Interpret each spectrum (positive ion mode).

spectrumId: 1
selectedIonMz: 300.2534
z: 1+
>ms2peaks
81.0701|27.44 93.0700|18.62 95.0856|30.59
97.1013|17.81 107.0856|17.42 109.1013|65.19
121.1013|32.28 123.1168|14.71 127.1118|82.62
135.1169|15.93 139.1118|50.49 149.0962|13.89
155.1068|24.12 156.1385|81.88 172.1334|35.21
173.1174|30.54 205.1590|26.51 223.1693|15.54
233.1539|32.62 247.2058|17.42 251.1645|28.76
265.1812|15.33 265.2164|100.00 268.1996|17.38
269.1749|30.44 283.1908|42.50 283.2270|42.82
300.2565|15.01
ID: The ion is C17H34NO3+. (p = 0.98). Observed at 10.1 min.

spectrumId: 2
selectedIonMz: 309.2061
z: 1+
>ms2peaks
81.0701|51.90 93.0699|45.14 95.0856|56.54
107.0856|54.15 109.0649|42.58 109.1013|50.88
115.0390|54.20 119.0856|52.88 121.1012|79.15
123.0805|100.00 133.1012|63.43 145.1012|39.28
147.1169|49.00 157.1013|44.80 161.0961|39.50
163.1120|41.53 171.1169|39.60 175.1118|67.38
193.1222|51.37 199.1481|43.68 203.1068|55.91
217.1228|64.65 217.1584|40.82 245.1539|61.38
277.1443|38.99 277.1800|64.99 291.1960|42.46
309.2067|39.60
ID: The ion is C18H29O4+. (p = 0.99). Observed at 10.0 min.

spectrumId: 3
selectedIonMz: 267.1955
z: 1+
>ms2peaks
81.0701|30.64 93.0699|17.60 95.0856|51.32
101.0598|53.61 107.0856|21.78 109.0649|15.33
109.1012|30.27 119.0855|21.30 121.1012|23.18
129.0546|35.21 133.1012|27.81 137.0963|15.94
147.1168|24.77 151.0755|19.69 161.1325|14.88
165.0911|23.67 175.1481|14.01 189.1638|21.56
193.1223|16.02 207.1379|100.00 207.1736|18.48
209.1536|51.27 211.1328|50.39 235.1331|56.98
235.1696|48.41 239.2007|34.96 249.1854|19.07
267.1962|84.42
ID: Main product ions: 235.1696 C15H23O2+, 211.1328 C12H19O3+, 209.1536 C13H21O2+, 207.1379 C13H19O2+, 101.0598 C5H9O2+, 95.0856 C7H11+. The ion is C16H27O3+. Possibly formed in the source. (p = 1.00). Observed at 10.2 min.

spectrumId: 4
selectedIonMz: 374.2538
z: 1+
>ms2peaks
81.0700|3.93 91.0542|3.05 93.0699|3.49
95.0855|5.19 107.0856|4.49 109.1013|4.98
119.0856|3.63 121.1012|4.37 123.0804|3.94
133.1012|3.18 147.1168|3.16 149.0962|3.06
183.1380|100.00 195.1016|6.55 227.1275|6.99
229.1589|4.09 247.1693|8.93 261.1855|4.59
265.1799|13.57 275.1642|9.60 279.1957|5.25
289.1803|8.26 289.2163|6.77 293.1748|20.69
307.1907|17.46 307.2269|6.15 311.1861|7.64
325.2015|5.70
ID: Assigned ions: 307.1907 C18H27O4+, 293.1748 C17H25O4+, 275.1642 C17H23O3+, 265.1799 C16H25O3+, 247.1693 C16H23O2+, 183.1380 C11H19O2+. C19H36NO6+; most likely C19H32O6 as [M+NH4]+. No structure assigned. (p = 0.98). Observed at 10.0 min.

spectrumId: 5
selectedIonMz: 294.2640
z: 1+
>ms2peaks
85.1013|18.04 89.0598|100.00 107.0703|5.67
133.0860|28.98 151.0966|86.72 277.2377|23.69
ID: Fragment formulas: 277.2377 C15H33O4+, 151.0966 C6H15O4+, 107.0703 C4H11O3+, 85.1013 C6H13+. C15H36NO4+; most likely C15H32O4 as [M+NH4]+. No structure assigned. (p = 0.99). Observed at 10.1 min.
Candidates for C15H32O4 [M+NH4]+, with the chance of each: 2-[2-(2-nonoxyethoxy)ethoxy]ethanol, CCCCCCCCCOCCOCCOCCO: 0.45; 2-[2-[2-(7-methyloctoxy)ethoxy]ethoxy]ethanol, CC(C)CCCCCCOCCOCCOCCO: 0.04; something else: 0.51

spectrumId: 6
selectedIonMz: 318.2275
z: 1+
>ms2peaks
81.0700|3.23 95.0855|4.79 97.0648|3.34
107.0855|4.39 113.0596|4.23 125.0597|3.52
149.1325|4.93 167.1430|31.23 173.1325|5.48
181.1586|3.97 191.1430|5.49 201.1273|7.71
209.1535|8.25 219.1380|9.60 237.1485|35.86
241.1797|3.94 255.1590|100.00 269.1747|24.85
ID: The ion is C16H32NO5+. (p = 1.00). Observed at 10.0 min.

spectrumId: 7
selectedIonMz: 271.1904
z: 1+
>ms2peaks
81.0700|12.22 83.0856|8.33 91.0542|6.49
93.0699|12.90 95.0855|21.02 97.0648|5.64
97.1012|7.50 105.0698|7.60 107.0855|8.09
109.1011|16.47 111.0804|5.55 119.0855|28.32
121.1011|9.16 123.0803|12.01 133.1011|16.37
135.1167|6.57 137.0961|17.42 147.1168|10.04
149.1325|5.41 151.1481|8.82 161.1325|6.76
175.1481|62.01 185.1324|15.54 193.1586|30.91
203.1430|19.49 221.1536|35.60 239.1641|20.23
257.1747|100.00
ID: The ion is C15H27O4+. (p = 1.00). Observed at 10.0 min.

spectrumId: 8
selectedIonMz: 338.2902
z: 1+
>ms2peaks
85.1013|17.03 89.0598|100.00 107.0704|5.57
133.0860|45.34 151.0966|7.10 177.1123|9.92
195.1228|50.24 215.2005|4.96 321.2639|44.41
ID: Peaks explained: 321.2639 C17H37O5+, 195.1228 C8H19O5+, 85.1013 C6H13+. C17H40NO5+; most likely C17H36O5 as [M+NH4]+. No structure assigned. Class: Organooxygen compounds. (p = 0.99). Observed at 10.1 min.
Candidates for C17H36O5 [M+NH4]+, with the chance of each: 2-[2-[2-(2-nonoxyethoxy)ethoxy]ethoxy]ethanol, CCCCCCCCCOCCOCCOCCOCCO: 0.34; 2-[2-[2-[2-(7-methyloctoxy)ethoxy]ethoxy]ethoxy]ethanol, CC(C)CCCCCCOCCOCCOCCOCCO: 0.06; something else: 0.60

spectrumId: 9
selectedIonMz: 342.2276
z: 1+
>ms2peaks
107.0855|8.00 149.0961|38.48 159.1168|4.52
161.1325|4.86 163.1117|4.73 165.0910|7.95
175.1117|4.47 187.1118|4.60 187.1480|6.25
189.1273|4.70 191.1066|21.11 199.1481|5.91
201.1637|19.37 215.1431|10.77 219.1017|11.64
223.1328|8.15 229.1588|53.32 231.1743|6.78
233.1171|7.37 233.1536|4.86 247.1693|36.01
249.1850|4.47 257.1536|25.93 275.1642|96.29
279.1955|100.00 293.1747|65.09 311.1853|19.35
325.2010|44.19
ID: C18H32NO5+; most likely C18H28O5 as [M+NH4]+. No structure assigned. (p = 0.99). Observed at 10.1 min.

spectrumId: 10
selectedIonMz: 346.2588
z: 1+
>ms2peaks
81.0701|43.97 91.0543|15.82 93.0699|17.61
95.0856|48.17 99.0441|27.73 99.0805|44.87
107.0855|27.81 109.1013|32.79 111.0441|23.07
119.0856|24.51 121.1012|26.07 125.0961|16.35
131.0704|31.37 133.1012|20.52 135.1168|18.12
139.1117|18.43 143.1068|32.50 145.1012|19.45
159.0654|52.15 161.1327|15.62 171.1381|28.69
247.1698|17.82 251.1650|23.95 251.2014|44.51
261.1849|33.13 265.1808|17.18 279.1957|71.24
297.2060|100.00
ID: The ion is C18H36NO5+. (p = 0.99). Observed at 10.1 min.

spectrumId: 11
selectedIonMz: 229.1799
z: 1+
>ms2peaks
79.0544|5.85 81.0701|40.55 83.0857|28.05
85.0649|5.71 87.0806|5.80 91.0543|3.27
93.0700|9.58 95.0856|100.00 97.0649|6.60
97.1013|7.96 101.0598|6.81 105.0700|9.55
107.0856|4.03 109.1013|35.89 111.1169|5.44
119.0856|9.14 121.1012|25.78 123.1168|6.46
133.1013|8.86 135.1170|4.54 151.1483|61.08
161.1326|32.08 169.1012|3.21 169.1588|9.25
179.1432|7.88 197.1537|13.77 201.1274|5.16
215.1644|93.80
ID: Fragment formulas: 215.1644 C12H23O3+, 161.1326 C12H17+, 151.1483 C11H19+, 109.1013 C8H13+, 95.0856 C7H11+, 81.0701 C6H9+. C13H25O3+; most likely C13H24O3 as [M+H]+. No structure assigned. Class: Fatty Acyls. (p = 0.99). Observed at 10.0 min.

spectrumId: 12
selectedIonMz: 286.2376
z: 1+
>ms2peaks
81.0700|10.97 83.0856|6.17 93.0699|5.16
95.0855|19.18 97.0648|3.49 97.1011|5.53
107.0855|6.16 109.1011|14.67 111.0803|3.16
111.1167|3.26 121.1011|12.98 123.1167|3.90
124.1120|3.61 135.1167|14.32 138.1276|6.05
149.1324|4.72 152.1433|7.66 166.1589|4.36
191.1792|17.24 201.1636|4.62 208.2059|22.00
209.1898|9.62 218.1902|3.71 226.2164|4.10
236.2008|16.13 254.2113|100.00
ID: The ion is C16H32NO3+. (p = 1.00). Observed at 10.0 min.

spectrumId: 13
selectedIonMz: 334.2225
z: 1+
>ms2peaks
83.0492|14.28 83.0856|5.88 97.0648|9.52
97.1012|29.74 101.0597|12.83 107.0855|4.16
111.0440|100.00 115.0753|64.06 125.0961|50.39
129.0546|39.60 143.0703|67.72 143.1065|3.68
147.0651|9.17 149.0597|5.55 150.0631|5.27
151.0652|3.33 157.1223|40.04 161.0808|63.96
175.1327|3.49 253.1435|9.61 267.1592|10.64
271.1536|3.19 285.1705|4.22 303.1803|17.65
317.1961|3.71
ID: The ion is C16H32NO6+. (p = 1.00). Observed at 10.0 min.

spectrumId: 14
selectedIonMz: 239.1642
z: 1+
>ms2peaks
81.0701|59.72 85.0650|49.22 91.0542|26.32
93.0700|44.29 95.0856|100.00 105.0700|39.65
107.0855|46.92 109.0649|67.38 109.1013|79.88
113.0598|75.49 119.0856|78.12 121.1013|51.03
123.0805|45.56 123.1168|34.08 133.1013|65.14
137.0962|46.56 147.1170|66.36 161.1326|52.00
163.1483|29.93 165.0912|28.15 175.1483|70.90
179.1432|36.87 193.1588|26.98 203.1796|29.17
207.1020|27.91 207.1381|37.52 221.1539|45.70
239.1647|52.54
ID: The ion is C14H23O3+. (p = 1.00). Observed at 10.1 min.

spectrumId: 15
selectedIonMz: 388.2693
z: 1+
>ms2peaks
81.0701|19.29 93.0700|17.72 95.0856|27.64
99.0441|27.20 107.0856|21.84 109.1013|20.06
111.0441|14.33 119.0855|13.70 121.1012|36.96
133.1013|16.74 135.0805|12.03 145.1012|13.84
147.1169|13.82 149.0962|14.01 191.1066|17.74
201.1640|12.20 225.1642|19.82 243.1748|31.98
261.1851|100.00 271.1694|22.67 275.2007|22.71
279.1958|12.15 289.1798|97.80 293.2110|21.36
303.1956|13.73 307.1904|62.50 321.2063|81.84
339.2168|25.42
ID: Fragments: 321.2063 C19H29O4+, 289.1798 C18H25O3+, 261.1851 C17H25O2+. C20H38NO6+; most likely C20H34O6 as [M+NH4]+. No structure assigned. (p = 0.99). Observed at 10.0 min.

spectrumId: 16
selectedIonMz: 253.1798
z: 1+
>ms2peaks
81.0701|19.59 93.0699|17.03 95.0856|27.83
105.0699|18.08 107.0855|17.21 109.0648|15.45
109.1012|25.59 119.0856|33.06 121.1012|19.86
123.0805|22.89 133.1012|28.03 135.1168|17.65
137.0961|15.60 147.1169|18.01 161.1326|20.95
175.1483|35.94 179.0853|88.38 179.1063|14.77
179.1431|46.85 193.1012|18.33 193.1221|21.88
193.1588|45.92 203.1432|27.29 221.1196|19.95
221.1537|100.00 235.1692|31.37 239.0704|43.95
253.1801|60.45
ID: The ion is C15H25O3+. (p = 1.00). Observed at 10.0 min.

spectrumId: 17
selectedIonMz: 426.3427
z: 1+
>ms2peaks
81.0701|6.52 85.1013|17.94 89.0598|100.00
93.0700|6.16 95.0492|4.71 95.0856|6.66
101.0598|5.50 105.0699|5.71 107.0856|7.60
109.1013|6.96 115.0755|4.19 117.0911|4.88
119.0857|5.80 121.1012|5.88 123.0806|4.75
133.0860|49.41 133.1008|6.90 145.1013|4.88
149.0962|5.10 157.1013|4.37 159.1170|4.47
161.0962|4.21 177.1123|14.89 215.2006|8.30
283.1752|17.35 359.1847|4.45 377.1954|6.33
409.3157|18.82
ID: C21H48NO7+; most likely C21H44O7 as [M+NH4]+. No structure assigned. Class: Organooxygen compounds. (p = 0.97). Observed at 10.1 min.
Candidates for C21H44O7 [M+NH4]+, with the chance of each: CCCCCCCCCOCCOCCOCCOCCOCCOCCO: 0.27; something else: 0.73

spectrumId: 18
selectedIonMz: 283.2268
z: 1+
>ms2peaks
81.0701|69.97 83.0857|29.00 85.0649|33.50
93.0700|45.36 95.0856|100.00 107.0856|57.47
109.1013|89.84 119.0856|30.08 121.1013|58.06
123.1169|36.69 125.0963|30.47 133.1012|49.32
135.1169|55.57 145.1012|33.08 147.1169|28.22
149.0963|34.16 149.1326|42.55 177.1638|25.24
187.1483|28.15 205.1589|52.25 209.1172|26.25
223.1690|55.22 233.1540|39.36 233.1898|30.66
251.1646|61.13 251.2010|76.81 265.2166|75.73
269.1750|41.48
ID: The ion is C17H31O3+. (p = 0.99). Observed at 10.0 min.

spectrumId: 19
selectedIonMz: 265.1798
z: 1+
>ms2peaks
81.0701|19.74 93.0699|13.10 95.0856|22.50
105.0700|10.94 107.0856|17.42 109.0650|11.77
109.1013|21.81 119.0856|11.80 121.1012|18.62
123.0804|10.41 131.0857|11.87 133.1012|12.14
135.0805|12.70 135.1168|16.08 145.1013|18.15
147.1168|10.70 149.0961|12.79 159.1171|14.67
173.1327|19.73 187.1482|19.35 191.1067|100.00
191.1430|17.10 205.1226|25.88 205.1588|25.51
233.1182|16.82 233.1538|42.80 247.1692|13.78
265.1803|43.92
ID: The ion is C16H25O3+. (p = 1.00). Observed at 10.0 min.

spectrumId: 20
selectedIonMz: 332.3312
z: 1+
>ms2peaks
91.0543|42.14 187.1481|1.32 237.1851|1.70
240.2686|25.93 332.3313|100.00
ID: Benzyl-dimethyl-tetradecylammonium, CCCCCCCCCCCCCC[N+](C)(C)Cc1ccccc1 or a close isomer (C23H42N, [M]+). Class: Benzene and substituted derivatives. (p = 0.97). Observed at 10.2 min.
Candidates for C23H42N [M]+, with the chance of each: Benzyl-dimethyl-tetradecylammonium, CCCCCCCCCCCCCC[N+](C)(C)Cc1ccccc1: 0.97; something else: 0.03

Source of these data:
Acquired on: Q Exactive
Study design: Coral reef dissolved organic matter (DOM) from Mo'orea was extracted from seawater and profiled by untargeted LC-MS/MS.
Sample metadata: method: Q Exactive LC-MS/MS, PPL extract; run type: standard
Dataset: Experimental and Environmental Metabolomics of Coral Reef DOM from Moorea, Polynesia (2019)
